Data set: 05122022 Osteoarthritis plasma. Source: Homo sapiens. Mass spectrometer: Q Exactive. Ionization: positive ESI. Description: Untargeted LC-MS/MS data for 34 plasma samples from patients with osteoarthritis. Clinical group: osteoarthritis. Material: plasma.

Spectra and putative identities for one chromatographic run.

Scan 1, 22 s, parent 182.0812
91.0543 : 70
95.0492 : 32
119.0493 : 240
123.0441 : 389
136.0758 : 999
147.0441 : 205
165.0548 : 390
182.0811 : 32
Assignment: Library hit: Tyrosine; C9H11NO3; [M+H]+; NC(Cc1ccc(O)cc1)C(=O)O. Compound class: Carboxylic acids and derivatives.
Annotated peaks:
91.0543 = C7H7+
95.0492 = C6H7O+
119.0493 = C8H7O+
123.0441 = C7H7O2+
136.0758 = C8H10NO+
147.0441 = C9H7O2+
165.0548 = C9H9O3+
182.0811 = C9H12NO3+ (precursor)

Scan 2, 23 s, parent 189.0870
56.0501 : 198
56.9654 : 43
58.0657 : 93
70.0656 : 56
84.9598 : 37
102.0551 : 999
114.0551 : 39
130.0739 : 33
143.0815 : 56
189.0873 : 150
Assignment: Composition C7H13N2O4+; not identified further. Likely class: Carboxylic acids and derivatives. Possibly formed in the source. (p = 1.00).
Annotated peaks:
56.0501 = C3H6N+
58.0657 = C3H8N+
70.0656 = C4H8N+
102.0551 = C4H8NO2+
143.0815 = C6H11N2O2+
189.0873 = C7H13N2O4+ (precursor)

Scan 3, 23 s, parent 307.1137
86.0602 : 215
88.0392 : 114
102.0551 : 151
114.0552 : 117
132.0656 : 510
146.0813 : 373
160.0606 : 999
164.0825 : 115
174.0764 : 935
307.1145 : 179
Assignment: C11H19N2O8+; most likely C11H18N2O8 as [M+H]+. No structure assigned. Likely class: Carboxylic acids and derivatives. (p = 0.99).
Annotated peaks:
86.0602 = C4H8NO+
88.0392 = C3H6NO2+
102.0551 = C4H8NO2+
114.0552 = C5H8NO2+
132.0656 = C5H10NO3+
146.0813 = C6H12NO3+
160.0606 = C6H10NO4+
164.0825 = C10H12O2+•
174.0764 = C7H12NO4+
307.1145 = C11H19N2O8+ (precursor)
Possible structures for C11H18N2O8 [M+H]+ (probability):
14% CC(C(=O)O)N(CCN(CC(=O)O)CC(=O)O)CC(=O)O
4% COC(=O)CN(CCN(CC(=O)O)CC(=O)O)CC(=O)O (in silico)
3% CC(CN(CC(=O)O)CC(=O)O)N(CC(=O)O)CC(=O)O
79% something else

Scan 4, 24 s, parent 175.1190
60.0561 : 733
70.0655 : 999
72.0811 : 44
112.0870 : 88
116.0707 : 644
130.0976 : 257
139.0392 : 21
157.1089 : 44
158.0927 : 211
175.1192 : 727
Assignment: Putatively Arginine (C6H14N4O2, [M+H]+): C(N)(CCCNC(=N)N)C(=O)O. (Carboxylic acids and derivatives).
Annotated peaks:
70.0655 = C4H8N+
72.0811 = C4H10N+
112.0870 = C5H10N3+
116.0707 = C5H10NO2+ (piece *CCCC(N)C(=O)O)
130.0976 = C5H12N3O+
157.1089 = C6H13N4O+
158.0927 = C6H12N3O2+
175.1192 = C6H15N4O2+ (precursor)

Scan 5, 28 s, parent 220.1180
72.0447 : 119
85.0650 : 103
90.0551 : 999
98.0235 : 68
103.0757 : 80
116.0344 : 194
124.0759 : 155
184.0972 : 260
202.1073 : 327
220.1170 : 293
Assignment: Level 2: pantothenic acid | C9H17NO5 | [M+H]+ | CC(C)(CO)C(O)C(=O)NCCC(=O)O. Compound class: Organic oxygen compounds / Organooxygen compounds.
Annotated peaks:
72.0447 = C3H6NO+
85.0650 = C5H9O+
90.0551 = C3H8NO2+
98.0235 = C4H4NO2+
103.0757 = C5H11O2+ (piece *C(O)C(C)(C)CO)
116.0344 = C4H6NO3+ (piece *C(=O)NCCC(=O)O)
124.0759 = C7H10NO+
184.0972 = C9H14NO3+
202.1073 = C9H16NO4+
220.1170 = C9H18NO5+ (precursor)

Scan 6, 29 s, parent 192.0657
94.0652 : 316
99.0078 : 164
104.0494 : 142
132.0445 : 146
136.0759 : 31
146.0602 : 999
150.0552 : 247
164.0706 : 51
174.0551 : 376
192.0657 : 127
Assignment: Composition C10H10NO3+; not identified further. (p = 1.00).
Annotated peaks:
94.0652 = C6H8N+
99.0078 = C4H3O3+
104.0494 = C7H6N+
132.0445 = C8H6NO+
146.0602 = C9H8NO+
150.0552 = C8H8NO2+
164.0706 = C9H10NO2+
174.0551 = C10H8NO2+
192.0657 = C10H10NO3+ (precursor)

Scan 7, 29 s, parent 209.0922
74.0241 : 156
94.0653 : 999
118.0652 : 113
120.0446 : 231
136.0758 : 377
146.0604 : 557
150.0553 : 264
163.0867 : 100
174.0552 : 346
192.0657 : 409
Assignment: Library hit: Kynurenine; C10H12N2O3; [M+H]+; c1(C(=O)CC(N)C(=O)O)ccccc1N. (Organooxygen compounds).
Annotated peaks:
74.0241 = C2H4NO2+
94.0653 = C6H8N+ (piece *c1ccccc1N)
118.0652 = C8H8N+
120.0446 = C7H6NO+ (piece *C(=O)c1ccccc1N)
136.0758 = C8H10NO+ (piece *CC(=O)c1ccccc1N)
146.0604 = C9H8NO+
150.0553 = C8H8NO2+
163.0867 = C9H11N2O+
174.0552 = C10H8NO2+
192.0657 = C10H10NO3+

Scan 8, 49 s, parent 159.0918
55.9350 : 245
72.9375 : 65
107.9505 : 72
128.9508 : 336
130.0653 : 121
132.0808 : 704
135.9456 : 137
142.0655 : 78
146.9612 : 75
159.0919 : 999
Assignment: Composition C10H11N2+; not identified further. (p = 0.96).
Annotated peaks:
130.0653 = C9H8N+
132.0808 = C9H10N+
142.0655 = C10H8N+
159.0919 = C10H11N2+ (precursor)

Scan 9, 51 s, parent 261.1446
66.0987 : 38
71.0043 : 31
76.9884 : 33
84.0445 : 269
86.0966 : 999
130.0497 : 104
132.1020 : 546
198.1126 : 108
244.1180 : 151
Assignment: Level 2: gamma-Glutamylleucine | C11H20N2O5 | [M+H]+ | CC(C)CC(NC(=O)CCC(N)C(=O)O)C(=O)O No standard was run, so an isomer is possible. Compound class: Carboxylic acids and derivatives.
Annotated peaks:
84.0445 = C4H6NO+
86.0966 = C5H12N+
130.0497 = C5H8NO3+
132.1020 = C6H14NO2+
198.1126 = C10H16NO3+
244.1180 = C11H18NO5+

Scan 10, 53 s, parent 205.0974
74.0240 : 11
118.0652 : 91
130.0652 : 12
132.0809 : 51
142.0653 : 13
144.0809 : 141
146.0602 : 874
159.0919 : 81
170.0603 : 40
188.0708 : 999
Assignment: C11H12N2O2, seen as [M+H]+. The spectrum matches Tryptophan, NC(Cc1c[nH]c2ccccc12)C(=O)O (MSI level 2). The isomer O=C(O)CNCc1c[nH]c2ccccc12 fits about as well. (Indoles and derivatives).
Annotated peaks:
74.0240 = C2H4NO2+
118.0652 = C8H8N+
130.0652 = C9H8N+
132.0809 = C9H10N+
142.0653 = C10H8N+
144.0809 = C10H10N+
146.0602 = C9H8NO+
159.0919 = C10H11N2+
170.0603 = C11H8NO+
188.0708 = C11H10NO2+

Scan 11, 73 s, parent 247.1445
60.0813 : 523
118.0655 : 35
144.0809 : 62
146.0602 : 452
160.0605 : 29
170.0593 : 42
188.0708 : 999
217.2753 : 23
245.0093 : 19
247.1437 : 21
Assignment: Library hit: Hypaphorine; C14H18N2O2; [M+H]+; c12ccccc1[nH]cc2CC(C(=O)[O-])[N+](C)(C)C. Belongs to Organic acids and derivatives / Carboxylic acids and derivatives.
Annotated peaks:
60.0813 = C3H10N+ protonated trimethylamine
118.0655 = C8H8N+ (piece *c1c[nH]c2ccccc12)
144.0809 = C10H10N+
146.0602 = C9H8NO+
170.0593 = C11H8NO+
188.0708 = C11H10NO2+
247.1437 = C14H19N2O2+ (precursor)

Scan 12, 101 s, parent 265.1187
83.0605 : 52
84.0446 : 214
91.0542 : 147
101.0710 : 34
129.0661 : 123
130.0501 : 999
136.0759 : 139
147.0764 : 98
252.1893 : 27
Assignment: [M+H]+, C13H16N2O4, NC(=O)CCC(NC(=O)Cc1ccccc1)C(=O)O, Phenylacetylglutamine [level 2]. (Organic acids and derivatives / Carboxylic acids and derivatives).
Annotated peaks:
83.0605 = C4H7N2+
84.0446 = C4H6NO+
91.0542 = C7H7+ benzyl/tropylium
101.0710 = C4H9N2O+
129.0661 = C5H9N2O2+
130.0501 = C5H8NO3+ (piece *C(CCC(N)=O)C(=O)O)
136.0759 = C8H10NO+ (piece *NC(=O)Cc1ccccc1)
147.0764 = C5H11N2O3+ (piece *NC(CCC(N)=O)C(=O)O)

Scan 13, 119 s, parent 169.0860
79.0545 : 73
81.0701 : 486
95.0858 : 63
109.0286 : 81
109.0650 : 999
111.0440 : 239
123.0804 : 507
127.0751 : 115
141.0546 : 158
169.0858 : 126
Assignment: C9H13O3+; most likely C9H12O3 as [M+H]+. No structure assigned. (p = 0.80).
Annotated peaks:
79.0545 = C6H7+
81.0701 = C6H9+
95.0858 = C7H11+
109.0286 = C6H5O2+
109.0650 = C7H9O+
111.0440 = C6H7O2+
123.0804 = C8H11O+
127.0751 = C7H11O2+
141.0546 = C7H9O3+
169.0858 = C9H13O3+ (precursor)
Possible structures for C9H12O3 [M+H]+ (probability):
24% 3-methyl-2-(3-oxobutyl)-2H-furan-5-one, CC(=O)CCC1OC(=O)C=C1C
8% CC(=O)CCC1=C(C)COC1=O (in silico)
5% 3,5-dimethyl-5-(2-oxopropyl)furan-2-one, CC(=O)CC1(C)C=C(C)C(=O)O1
3% 2-(3-oxobutyl)cyclopentane-1,3-dione, CC(=O)CCC1C(=O)CCC1=O
60% something else

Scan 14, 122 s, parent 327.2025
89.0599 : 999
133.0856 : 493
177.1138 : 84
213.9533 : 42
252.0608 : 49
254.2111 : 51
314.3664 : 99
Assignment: Best structure, with high confidence: heptaethylene glycol, OCCOCCOCCOCCOCCOCCOCCO (C14H30O8, [M+H]+). Likely class: Organooxygen compounds. (p = 0.96).
Annotated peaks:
89.0599 = C4H9O2+ (piece *CCOCCO)
133.0856 = C6H13O3+ (piece *CCOCCOCCO)
Possible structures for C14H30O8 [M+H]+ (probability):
96% heptaethylene glycol, OCCOCCOCCOCCOCCOCCOCCO
4% something else

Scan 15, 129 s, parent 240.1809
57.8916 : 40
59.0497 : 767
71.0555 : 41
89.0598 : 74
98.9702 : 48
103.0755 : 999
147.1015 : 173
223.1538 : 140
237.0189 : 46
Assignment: Best structure, with high confidence: Tetraglyme, COCCOCCOCCOCCOC (C10H22O5, [M+NH4]+). Likely class: Organooxygen compounds. (p = 0.99).
Annotated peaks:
59.0497 = C3H7O+
89.0598 = C4H9O2+ (piece *COCCOC)
103.0755 = C5H11O2+ (piece *CCOCCOC)
147.1015 = C7H15O3+ (piece *CCOCCOCCOC)
223.1538 = C10H23O5+
Possible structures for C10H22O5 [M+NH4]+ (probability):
99% Tetraglyme, COCCOCCOCCOCCOC
1% something else

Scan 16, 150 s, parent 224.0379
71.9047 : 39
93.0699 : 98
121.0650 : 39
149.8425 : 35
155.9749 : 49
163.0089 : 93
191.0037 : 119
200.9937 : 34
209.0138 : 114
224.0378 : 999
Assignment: C10H10NO3S+; most likely C10H9NO3S as [M+H]+. No structure assigned. (p = 0.80).
Annotated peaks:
93.0699 = C7H9+
121.0650 = C8H9O+
163.0089 = C8H5NOS+•
191.0037 = C9H5NO2S+•
209.0138 = C9H7NO3S+•
224.0378 = C10H10NO3S+ (precursor)

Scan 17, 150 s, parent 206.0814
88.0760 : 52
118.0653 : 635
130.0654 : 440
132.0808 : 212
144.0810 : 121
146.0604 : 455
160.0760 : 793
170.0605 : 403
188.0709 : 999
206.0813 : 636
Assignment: Neutral formula C11H11NO3 ([M+H]+); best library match Indolelactic acid, SMILES O=C(O)C(O)Cc1c[nH]c2ccccc12. Class: Organoheterocyclic compounds / Indoles and derivatives.
Annotated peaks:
118.0653 = C8H8N+ (piece *c1c[nH]c2ccccc12)
130.0654 = C9H8N+ indolylmethyl (quinolinium)
132.0808 = C9H10N+ (piece *Cc1c[nH]c2ccccc12)
144.0810 = C10H10N+
146.0604 = C9H8NO+
160.0760 = C10H10NO+
170.0605 = C11H8NO+
188.0709 = C11H10NO2+
206.0813 = C11H12NO3+ (precursor)

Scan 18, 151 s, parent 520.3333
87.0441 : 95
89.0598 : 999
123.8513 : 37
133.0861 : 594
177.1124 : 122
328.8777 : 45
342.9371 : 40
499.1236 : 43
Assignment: Best structure, with high confidence: undecaethylene glycol, OCCOCCOCCOCCOCCOCCOCCOCCOCCOCCOCCO (C22H46O12, [M+NH4]+). Likely class: Organooxygen compounds. (p = 0.95).
Annotated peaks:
87.0441 = C4H7O2+
89.0598 = C4H9O2+ (piece *CCOCCO)
133.0861 = C6H13O3+ (piece *CCOCCOCCO)
177.1124 = C8H17O4+ (piece *CCOCCOCCOCCO)
Possible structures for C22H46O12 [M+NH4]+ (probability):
95% undecaethylene glycol, OCCOCCOCCOCCOCCOCCOCCOCCOCCOCCOCCO
5% something else

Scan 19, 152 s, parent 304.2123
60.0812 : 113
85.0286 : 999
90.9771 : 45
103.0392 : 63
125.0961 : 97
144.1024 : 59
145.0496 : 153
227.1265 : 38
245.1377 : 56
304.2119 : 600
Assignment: Fragments are those of a acylcarnitine. Mass fits CAR 8:0;O, C15H29NO5, as [M+H]+.
Annotated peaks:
60.0812 = C3H10N+
85.0286 = C4H5O2+
103.0392 = C4H7O3+
125.0961 = C8H13O+
144.1024 = C7H14NO2+
145.0496 = C6H9O4+
245.1377 = C12H21O5+
304.2119 = C15H30NO5+ (precursor)

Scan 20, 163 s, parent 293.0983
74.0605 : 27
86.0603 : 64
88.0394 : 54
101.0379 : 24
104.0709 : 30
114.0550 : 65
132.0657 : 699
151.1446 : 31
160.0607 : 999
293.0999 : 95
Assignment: Level 2: EDTA | C10H16N2O8 | [M+H]+ | O=C(O)CN(CCN(CC(=O)O)CC(=O)O)CC(=O)O. Class: Organic acids and derivatives / Carboxylic acids and derivatives.
Annotated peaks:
74.0605 = C3H8NO+
86.0603 = C4H8NO+
88.0394 = C3H6NO2+
104.0709 = C4H10NO2+
114.0550 = C5H8NO2+
132.0657 = C5H10NO3+
160.0607 = C6H10NO4+ (piece *CCN(CC(=O)O)CC(=O)O)
293.0999 = C10H17N2O8+ (precursor)

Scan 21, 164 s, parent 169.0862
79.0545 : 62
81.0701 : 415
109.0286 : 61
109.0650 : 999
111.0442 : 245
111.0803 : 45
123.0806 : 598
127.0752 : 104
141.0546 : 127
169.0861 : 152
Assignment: C9H13O3+; most likely C9H12O3 as [M+H]+. No structure assigned. (p = 0.80).
Annotated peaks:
79.0545 = C6H7+
81.0701 = C6H9+
109.0286 = C6H5O2+
109.0650 = C7H9O+
111.0442 = C6H7O2+
111.0803 = C7H11O+
123.0806 = C8H11O+
127.0752 = C7H11O2+
141.0546 = C7H9O3+
169.0861 = C9H13O3+ (precursor)
Possible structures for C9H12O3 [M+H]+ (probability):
24% 3-methyl-2-(3-oxobutyl)-2H-furan-5-one, CC(=O)CCC1OC(=O)C=C1C
8% CC(=O)CCC1=C(C)COC1=O (in silico)
5% 3,5-dimethyl-5-(2-oxopropyl)furan-2-one, CC(=O)CC1(C)C=C(C)C(=O)O1
3% 2-(3-oxobutyl)cyclopentane-1,3-dione, CC(=O)CCC1C(=O)CCC1=O
60% something else

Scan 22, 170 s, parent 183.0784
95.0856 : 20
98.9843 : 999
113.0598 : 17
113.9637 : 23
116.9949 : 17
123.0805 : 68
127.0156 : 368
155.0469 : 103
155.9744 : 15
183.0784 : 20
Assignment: Best structure, with high confidence: Triethyl phosphate, CCOP(=O)(OCC)OCC (C6H15O4P, [M+H]+). Likely class: Organic phosphoric acids and derivatives. (p = 0.98).
Annotated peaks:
98.9843 = H4O4P+
127.0156 = C2H8O4P+
155.0469 = C4H12O4P+
183.0784 = C6H16O4P+ (precursor)
Possible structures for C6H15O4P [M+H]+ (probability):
98% Triethyl phosphate, CCOP(=O)(OCC)OCC
2% something else

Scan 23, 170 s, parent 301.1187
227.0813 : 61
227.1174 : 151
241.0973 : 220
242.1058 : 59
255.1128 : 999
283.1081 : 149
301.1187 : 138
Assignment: C16H17N2O4+; most likely C16H16N2O4 as [M+H]+. No structure assigned. (p = 0.85).
Annotated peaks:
227.0813 = C13H11N2O2+
227.1174 = C14H15N2O+
241.0973 = C14H13N2O2+
255.1128 = C15H15N2O2+
283.1081 = C16H15N2O3+
301.1187 = C16H17N2O4+ (precursor)
Possible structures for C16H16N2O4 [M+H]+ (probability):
5% C=CC1=C(C)C(=CC2=C(C)C(=CCC(=O)O)C(=O)N2)NC1=O (in silico)
5% C=CC1=C(C)C(=O)NC1=CC1=C(C)C(=CCC(=O)O)C(=O)N1 (in silico)
90% something else

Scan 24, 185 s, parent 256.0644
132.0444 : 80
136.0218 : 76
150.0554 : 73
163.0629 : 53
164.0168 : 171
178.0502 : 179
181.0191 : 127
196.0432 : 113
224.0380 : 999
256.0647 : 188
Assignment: C11H14NO4S+; most likely C11H13NO4S as [M+H]+. No structure assigned. (p = 0.95).
Annotated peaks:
132.0444 = C8H6NO+
136.0218 = C7H6NS+
150.0554 = C8H8NO2+
164.0168 = C8H6NOS+
178.0502 = C9H8NO3+
181.0191 = C8H7NO2S+•
196.0432 = C9H10NO2S+
224.0380 = C10H10NO3S+
256.0647 = C11H14NO4S+ (precursor)

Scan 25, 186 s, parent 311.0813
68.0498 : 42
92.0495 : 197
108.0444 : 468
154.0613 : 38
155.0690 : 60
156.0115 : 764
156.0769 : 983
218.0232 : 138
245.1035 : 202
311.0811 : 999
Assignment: C12H14N4O4S, seen as [M+H]+. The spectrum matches Sulfadimethoxine, COc1cc(NS(=O)(=O)c2ccc(N)cc2)nc(OC)n1 (MSI level 2). The spectrum does not separate it from Sulfadoxine (COc1ncnc(NS(=O)(=O)c2ccc(N)cc2)c1OC). Class: Benzenoids > Benzene and substituted derivatives.
Annotated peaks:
92.0495 = C6H6N+
108.0444 = C6H6NO+
154.0613 = C6H8N3O2+
156.0115 = C6H6NO2S+
156.0769 = C6H10N3O2+
218.0232 = C6H8N3O4S+
245.1035 = C12H13N4O2+
311.0811 = C12H15N4O4S+ (precursor)

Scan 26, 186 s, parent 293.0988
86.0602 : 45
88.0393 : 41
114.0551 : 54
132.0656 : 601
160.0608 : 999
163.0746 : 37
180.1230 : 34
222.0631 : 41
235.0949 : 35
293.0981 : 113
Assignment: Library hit: EDTA; C10H16N2O8; [M+H]+; O=C(O)CN(CCN(CC(=O)O)CC(=O)O)CC(=O)O. (Carboxylic acids and derivatives).
Annotated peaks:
86.0602 = C4H8NO+
88.0393 = C3H6NO2+
114.0551 = C5H8NO2+
132.0656 = C5H10NO3+
160.0608 = C6H10NO4+ (piece *CCN(CC(=O)O)CC(=O)O)
293.0981 = C10H17N2O8+ (precursor)

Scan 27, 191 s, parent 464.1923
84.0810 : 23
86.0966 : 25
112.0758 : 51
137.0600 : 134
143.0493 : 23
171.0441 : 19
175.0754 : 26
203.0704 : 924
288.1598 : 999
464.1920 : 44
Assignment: Composition C23H30NO9+; not identified further. Likely class: Organooxygen compounds. (p = 1.00).
Annotated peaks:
112.0758 = C6H10NO+
137.0600 = C8H9O2+
203.0704 = C12H11O3+
288.1598 = C17H22NO3+
464.1920 = C23H30NO9+ (precursor)

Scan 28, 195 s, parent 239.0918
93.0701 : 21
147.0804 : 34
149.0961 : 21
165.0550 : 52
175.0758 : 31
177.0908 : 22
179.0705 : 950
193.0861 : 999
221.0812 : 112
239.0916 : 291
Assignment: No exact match. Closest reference: 3-hydroxy-4,6-nonadienoic acid, CCC=CC=CC(O)CC(=O)O ([M+H-H2O]+ 153.0910), shifted by +86.0004 (+C3H2O3). That gives C12H15O5+. The formula is firmer than the structure.
Annotated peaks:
93.0701 = C7H9+
165.0550 = C9H9O3+
179.0705 = C10H11O3+
193.0861 = C11H13O3+
221.0812 = C12H13O4+
239.0916 = C12H15O5+ (precursor)

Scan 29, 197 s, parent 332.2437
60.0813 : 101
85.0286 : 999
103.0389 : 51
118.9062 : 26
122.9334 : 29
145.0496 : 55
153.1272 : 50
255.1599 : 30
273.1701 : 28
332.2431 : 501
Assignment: CAR 10:0;O, C17H33NO5, [M+H]+; acylcarnitine by its class-specific fragments.
Annotated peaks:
60.0813 = C3H10N+
85.0286 = C4H5O2+
103.0389 = C4H7O3+
145.0496 = C6H9O4+
153.1272 = C10H17O+
332.2431 = C17H34NO5+ (precursor)

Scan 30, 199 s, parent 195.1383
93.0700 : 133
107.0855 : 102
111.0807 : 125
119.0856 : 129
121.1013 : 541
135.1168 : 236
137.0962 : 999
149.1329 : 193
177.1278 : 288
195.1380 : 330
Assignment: Composition C12H19O2+; not identified further. (p = 1.00).
Annotated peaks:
93.0700 = C7H9+
107.0855 = C8H11+
111.0807 = C7H11O+
119.0856 = C9H11+
121.1013 = C9H13+
135.1168 = C10H15+
137.0962 = C9H13O+
149.1329 = C11H17+
177.1278 = C12H17O+
195.1380 = C12H19O2+ (precursor)

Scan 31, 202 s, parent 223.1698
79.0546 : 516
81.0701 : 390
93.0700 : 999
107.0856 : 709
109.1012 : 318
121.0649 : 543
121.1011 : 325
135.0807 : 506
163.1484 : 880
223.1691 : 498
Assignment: Composition C14H23O2+; not identified further. (p = 1.00).
Annotated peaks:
79.0546 = C6H7+
81.0701 = C6H9+
93.0700 = C7H9+
107.0856 = C8H11+
109.1012 = C8H13+
121.0649 = C8H9O+
121.1011 = C9H13+
135.0807 = C9H11O+
163.1484 = C12H19+
223.1691 = C14H23O2+ (precursor)

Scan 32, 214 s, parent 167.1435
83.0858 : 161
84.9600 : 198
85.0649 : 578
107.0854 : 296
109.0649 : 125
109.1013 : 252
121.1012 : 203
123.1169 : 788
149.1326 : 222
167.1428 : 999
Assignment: Composition C11H19O+; not identified further. (p = 1.00).
Annotated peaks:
83.0858 = C6H11+
85.0649 = C5H9O+
107.0854 = C8H11+
109.0649 = C7H9O+
109.1013 = C8H13+
121.1012 = C9H13+
123.1169 = C9H15+
149.1326 = C11H17+
167.1428 = C11H19O+ (precursor)
Possible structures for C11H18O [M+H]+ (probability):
24% 2,6,6-Trimethyl-1-cyclohexene-1-acetaldehyde, CC1=C(CC=O)C(C)(C)CCC1
76% something else

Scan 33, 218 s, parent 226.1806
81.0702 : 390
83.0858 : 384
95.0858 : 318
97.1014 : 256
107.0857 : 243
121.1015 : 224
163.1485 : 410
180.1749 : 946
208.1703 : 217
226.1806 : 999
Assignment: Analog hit: FA 13:1;O2 | [M+H-H2O]+ | delta -0.9840 | +HN -O. That gives C13H24NO2+. Reads as O replaced by NH (such as acid to amide). The link is tentative.
Annotated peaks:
81.0702 = C6H9+
83.0858 = C6H11+
95.0858 = C7H11+
97.1014 = C7H13+
107.0857 = C8H11+
121.1015 = C9H13+
163.1485 = C12H19+
180.1749 = C12H22N+
226.1806 = C13H24NO2+ (precursor)

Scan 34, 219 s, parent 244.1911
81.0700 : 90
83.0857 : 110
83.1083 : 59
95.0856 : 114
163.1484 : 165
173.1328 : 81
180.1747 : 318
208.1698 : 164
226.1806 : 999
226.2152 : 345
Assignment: C13H26NO3+; most likely C13H25NO3 as [M+H]+. No structure assigned. (p = 0.93).
Annotated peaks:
81.0700 = C6H9+
83.0857 = C6H11+
95.0856 = C7H11+
163.1484 = C12H19+
173.1328 = C13H17+
180.1747 = C12H22N+
208.1698 = C13H22NO+
226.1806 = C13H24NO2+
Possible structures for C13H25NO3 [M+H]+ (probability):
8% 13-amino-13-oxotridecanoic acid, NC(=O)CCCCCCCCCCCC(=O)O (in silico)
5% N-Undecanoylglycine, CCCCCCCCCCC(=O)NCC(=O)O
4% NCCCC(=O)CCCCCCCCC(=O)O (in silico)
83% something else

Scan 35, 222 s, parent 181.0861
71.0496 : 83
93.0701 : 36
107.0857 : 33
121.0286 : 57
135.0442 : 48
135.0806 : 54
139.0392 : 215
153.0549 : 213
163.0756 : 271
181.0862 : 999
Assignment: C10H13O3+; most likely C10H12O3 as [M+H]+. No structure assigned. (p = 0.81).
Annotated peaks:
71.0496 = C4H7O+
93.0701 = C7H9+
107.0857 = C8H11+
121.0286 = C7H5O2+
135.0442 = C8H7O2+
135.0806 = C9H11O+
139.0392 = C7H7O3+
153.0549 = C8H9O3+
163.0756 = C10H11O2+
181.0862 = C10H13O3+ (precursor)
Possible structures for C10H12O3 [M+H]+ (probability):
7% 1-(2,4-Dihydroxyphenyl)-1-butanone, CCCC(=O)c1ccc(O)cc1O
5% 4-hydroxy-6-[(E)-pent-1-enyl]pyran-2-one, CCCC=Cc1cc(O)cc(=O)o1
88% something else

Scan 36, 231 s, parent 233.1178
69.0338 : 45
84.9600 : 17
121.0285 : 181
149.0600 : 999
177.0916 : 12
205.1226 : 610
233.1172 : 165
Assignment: Composition C14H17O3+; not identified further. Likely class: Organooxygen compounds. (p = 1.00).
Annotated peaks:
69.0338 = C4H5O+
121.0285 = C7H5O2+
149.0600 = C9H9O2+
205.1226 = C13H17O2+
233.1172 = C14H17O3+ (precursor)

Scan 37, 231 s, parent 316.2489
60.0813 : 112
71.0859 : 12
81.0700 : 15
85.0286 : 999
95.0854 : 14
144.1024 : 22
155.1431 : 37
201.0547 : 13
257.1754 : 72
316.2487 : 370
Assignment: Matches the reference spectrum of CAR 10:0: C17H33NO4, ion [M+H]+. Belongs to acylcarnitine.
Annotated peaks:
60.0813 = C3H10N+
71.0859 = C5H11+
81.0700 = C6H9+
85.0286 = C4H5O2+
95.0854 = C7H11+
144.1024 = C7H14NO2+
155.1431 = C10H19O+
257.1754 = C14H25O4+
316.2487 = C17H34NO4+ (precursor)

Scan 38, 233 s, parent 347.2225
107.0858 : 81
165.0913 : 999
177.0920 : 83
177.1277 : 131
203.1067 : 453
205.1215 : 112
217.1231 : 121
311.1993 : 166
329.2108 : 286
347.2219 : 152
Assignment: Composition C21H31O4+; not identified further. (p = 1.00).
Annotated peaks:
107.0858 = C8H11+
165.0913 = C10H13O2+
177.0920 = C11H13O2+
177.1277 = C12H17O+
203.1067 = C13H15O2+
217.1231 = C14H17O2+
329.2108 = C21H29O3+
347.2219 = C21H31O4+ (precursor)
